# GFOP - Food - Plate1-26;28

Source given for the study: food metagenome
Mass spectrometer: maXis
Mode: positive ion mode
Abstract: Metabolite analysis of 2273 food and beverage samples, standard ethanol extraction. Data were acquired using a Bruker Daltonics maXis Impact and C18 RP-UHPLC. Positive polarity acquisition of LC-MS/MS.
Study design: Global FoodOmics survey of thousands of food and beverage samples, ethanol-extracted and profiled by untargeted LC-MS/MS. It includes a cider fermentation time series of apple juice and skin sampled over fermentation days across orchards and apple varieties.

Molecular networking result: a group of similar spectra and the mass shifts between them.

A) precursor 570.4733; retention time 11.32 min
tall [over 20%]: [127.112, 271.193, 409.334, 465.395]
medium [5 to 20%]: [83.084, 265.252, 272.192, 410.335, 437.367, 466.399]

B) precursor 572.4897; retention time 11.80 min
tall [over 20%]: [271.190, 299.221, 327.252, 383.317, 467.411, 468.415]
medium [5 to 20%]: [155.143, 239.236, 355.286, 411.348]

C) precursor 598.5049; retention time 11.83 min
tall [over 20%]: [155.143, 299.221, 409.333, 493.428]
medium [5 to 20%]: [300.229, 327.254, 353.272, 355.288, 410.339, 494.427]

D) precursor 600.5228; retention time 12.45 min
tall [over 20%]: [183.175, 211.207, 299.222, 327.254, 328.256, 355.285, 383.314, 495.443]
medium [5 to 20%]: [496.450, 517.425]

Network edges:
D vs B: delta m/z 28.033, +C2H4
C vs B: delta m/z 26.015, +C2H2
C vs A: delta m/z 28.032, +C2H4

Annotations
D: C35H70NO6+; most likely C35H66O6 as [M+NH4]+. No structure assigned. Likely class: Glycerolipids.
B: Level 3: TG 30:0 | C33H62O6 | [M+NH4]+. Sum composition; the individual chains are not resolved.
C: Composition C35H68NO6+; not identified further. Likely class: Glycerolipids. Another ion of the same compound would help confirm this.
A: Composition C33H64NO6+; not identified further.
